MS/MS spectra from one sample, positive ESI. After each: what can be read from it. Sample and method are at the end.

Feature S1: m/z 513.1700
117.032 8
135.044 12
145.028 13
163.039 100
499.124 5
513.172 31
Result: Unknown. Elutes at 3.3 min.

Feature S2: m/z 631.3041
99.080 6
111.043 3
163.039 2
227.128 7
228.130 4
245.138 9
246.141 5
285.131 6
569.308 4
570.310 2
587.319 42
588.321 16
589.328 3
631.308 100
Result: Likely formula C32H48O11 ([M+Na]+, ion C32H48NaO11+). (p = 0.96). Elutes at 4.0 min.
Peaks: 99.080 = C6H11O+; 111.043 = C6H7O2+; 163.039 = C9H7O3+; 227.128 = C12H19O4+; 245.138 = C12H21O5+; 285.131 = C12H22NaO6+; 569.308 = C31H46NaO8+ (CH2O3 lost); 587.319 = C31H48NaO9+ (CO2 lost); 631.308 = precursor

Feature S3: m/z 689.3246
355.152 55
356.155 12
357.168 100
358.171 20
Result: Not annotated. Elutes at 6.9 min.

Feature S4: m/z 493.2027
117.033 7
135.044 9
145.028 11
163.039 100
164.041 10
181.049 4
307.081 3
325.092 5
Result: Likely formula C25H32O10 ([M+H]+, ion C25H33O10+). (p = 0.96). Elutes at 3.5 min.
Structure candidates, most likely first: CC(C)=CC(=O)C=C(C)CCOC1OC(COC(=O)C=Cc2ccc(O)c(O)c2)C(O)C(O)C1O as [M+H]+ 0.25; CC1=CC(=O)CC(C)(C)C1COC1OC(COC(=O)C=Cc2ccc(O)c(O)c2)C(O)C(O)C1O as [M+H]+ (in silico) 0.05; CC(C)C1CC2OC2(C)C(O)C1OC1OC(COC(=O)C=Cc2ccc(O)c(O)c2)C(O)C(O)C1O as [M+H-H2O]+ 0.04; other 0.66
Peaks: 117.033 = C8H5O+; 135.044 = C8H7O2+; 145.028 = C9H5O2+; 163.039 = C9H7O3+

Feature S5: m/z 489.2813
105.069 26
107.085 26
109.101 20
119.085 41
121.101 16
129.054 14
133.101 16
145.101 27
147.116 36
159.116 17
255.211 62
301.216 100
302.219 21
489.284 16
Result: The ion is C28H41O7+. (p = 0.92). Elutes at 3.7 min.
Peaks: 105.069 = C8H9+; 107.085 = C8H11+; 109.101 = C8H13+; 119.085 = C9H11+; 121.101 = C9H13+; 129.054 = C6H9O3+; 133.101 = C10H13+; 145.101 = C11H13+; 147.116 = C11H15+; 159.116 = C12H15+; 255.211 = C19H27+; 301.216 = C20H29O2+ (C8H12O5 lost); 489.284 = precursor

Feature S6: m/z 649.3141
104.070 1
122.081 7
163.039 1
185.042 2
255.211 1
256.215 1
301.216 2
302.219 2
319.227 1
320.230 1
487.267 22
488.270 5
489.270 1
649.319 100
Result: Likely formula C32H50O12 ([M+Na]+, ion C32H50NaO12+). (p = 0.91). Elutes at 3.4 min.
Structure candidates for C32H50O12 [M+Na]+, most likely first: C=C1C2CCC3C4(C)CCCC(C)(C(=O)OC5OC(CO)C(O)C(O)C5O)C4CCC3(C2)C1OC1OC(C)C(O)C(O)C1O 0.15; C=C1CC23CCC4C(C)(C(=O)OC5OC(CO)C(O)C(O)C5O)CCCC4(C)C2CC(OC2OC(C)C(O)C(O)C2O)C1C3 (in silico) 0.08; C=C1CC23CCC4C(C)(C(=O)OC5OC(CO)C(O)C(O)C5O)CCCC4(C)C2CCC1(OC1CC(O)C(O)C(CO)O1)C3 0.06; C=C1CC23CCC4C(C)(C(=O)OC5OC(CO)C(O)C(O)C5O)CCCC4(C)C2CCC1(OC1OC(CO)CC(O)C1O)C3 0.04; other 0.67
Peaks: 163.039 = C9H7O3+; 185.042 = C6H10NaO5+; 255.211 = C19H27+; 301.216 = C20H29O2+; 319.227 = C20H31O3+; 649.319 = precursor

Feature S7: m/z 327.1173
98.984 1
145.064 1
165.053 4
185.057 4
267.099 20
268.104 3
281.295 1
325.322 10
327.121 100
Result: Likely formula C17H20O5 ([M+Na]+, ion C17H20NaO5+). (p = 0.96). Elutes at 5.8 min.
Structure candidates for C17H20O5 [M+Na]+, most likely first: 9-acetoxy-8,10-epoxythymol 3-O-tiglate, CC=C(C)C(=O)Oc1cc(C)ccc1C1(COC(C)=O)CO1 0.18; other 0.82
Peaks: 145.064 = C10H9O+ (C7H11NaO4 lost); 165.053 = C7H10NaO3+ (C10H10O2 lost); 185.057 = C10H10NaO2+ (C7H10O3 lost); 267.099 = C15H16NaO3+ (C2H4O2 lost); 327.121 = precursor

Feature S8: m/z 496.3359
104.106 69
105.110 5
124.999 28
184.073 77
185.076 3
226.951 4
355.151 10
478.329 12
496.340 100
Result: Fragments are those of a lysophosphatidylcholine. Mass fits LPC 16:0, C24H50NO7P, as [M+H]+. Elutes at 6.7 min.
Peaks: 104.106 = C5H14NO+; 124.999 = C2H6O4P+; 184.073 = C5H15NO4P+; 478.329 = C24H49NO6P+ (H2O lost); 496.340 = precursor

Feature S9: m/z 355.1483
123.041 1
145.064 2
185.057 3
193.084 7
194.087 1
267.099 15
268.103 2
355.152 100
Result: Likely formula C19H24O5 ([M+Na]+, ion C19H24NaO5+). (p = 0.96). Elutes at 6.8 min.
Structure candidates for C19H24O5 [M+Na]+, most likely first: CC=C(C)C(=O)Oc1cc(C)ccc1C1(COC(=O)C(C)C)CO1 0.34; CC=C(C)C(=O)OCC1(c2ccc(C)cc2OC(=O)C(C)C)CO1 0.04; other 0.62
Peaks: 123.041 = C5H8NaO2+; 145.064 = C10H9O+; 185.057 = C10H10NaO2+ (C9H14O3 lost); 193.084 = C9H14NaO3+ (C10H10O2 lost); 267.099 = C15H16NaO3+ (C4H8O2 lost); 355.152 = precursor

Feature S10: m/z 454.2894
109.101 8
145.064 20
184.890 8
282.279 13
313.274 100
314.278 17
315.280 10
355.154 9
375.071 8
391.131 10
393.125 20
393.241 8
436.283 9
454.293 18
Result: Level 3: LPE 16:0 | C21H44NO7P | [M+H]+. Elutes at 6.6 min.
Peaks: 109.101 = C8H13+; 145.064 = C10H9O+; 282.279 = C18H36NO+ (C3H9O6P lost); 313.274 = C19H37O3+ (C2H8NO4P lost); 436.283 = C21H43NO6P+ (H2O lost); 454.293 = precursor

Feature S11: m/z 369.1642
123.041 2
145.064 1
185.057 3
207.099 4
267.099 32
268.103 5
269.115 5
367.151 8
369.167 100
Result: Likely formula C20H26O5 ([M+Na]+, ion C20H26NaO5+). (p = 0.99). Elutes at 7.3 min.
Structure candidates for C20H26O5 [M+Na]+, most likely first: CC=C(C)C(=O)Oc1cc(C)ccc1C1(COC(=O)CC(C)C)CO1 0.46; other 0.54
Peaks: 123.041 = C5H8NaO2+; 185.057 = C10H10NaO2+ (C10H16O3 lost); 207.099 = C10H16NaO3+ (C10H10O2 lost); 267.099 = C15H16NaO3+ (C5H10O2 lost); 269.115 = C15H18NaO3+ (C5H8O2 lost); 369.167 = precursor

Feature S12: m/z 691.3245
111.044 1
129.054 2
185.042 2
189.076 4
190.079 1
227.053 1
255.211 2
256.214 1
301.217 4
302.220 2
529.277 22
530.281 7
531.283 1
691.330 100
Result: Likely formula C34H52O13 ([M+Na]+, ion C34H52NaO13+). Class: Prenol lipids. (p = 0.95). Elutes at 3.8 min.
Peaks: 111.044 = C6H7O2+; 129.054 = C6H9O3+; 185.042 = C6H10NaO5+; 189.076 = C8H13O5+; 255.211 = C19H27+; 301.217 = C20H29O2+; 691.330 = precursor

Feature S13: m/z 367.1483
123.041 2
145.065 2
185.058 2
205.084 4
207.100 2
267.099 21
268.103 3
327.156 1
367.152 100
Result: Likely formula C20H24O5 ([M+Na]+, ion C20H24NaO5+). (p = 0.99). Elutes at 7.1 min.
Peaks: 123.041 = C5H8NaO2+; 145.065 = C10H9O+; 185.058 = C10H10NaO2+ (C10H14O3 lost); 205.084 = C10H14NaO3+ (C10H10O2 lost); 207.100 = C10H16NaO3+ (C10H8O2 lost); 267.099 = C15H16NaO3+ (C5H8O2 lost); 367.152 = precursor

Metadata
Species: Phlox adsurgens
Acquired on: maXis
Study design: A single methanol extract of aerial parts of Phlox adsurgens (wagon wheel) from a botanical garden was profiled by LC-MS. No comparison groups are included in the design.
Preparation in this study: Aerial material freeze-dried and extracted three times with methanol; analysed on a maXis qTOF mass spectrometer.
Extract: methanol
Method: maXis qTOF
Material: aerial parts
Project: Phlox absurgens aerial extract
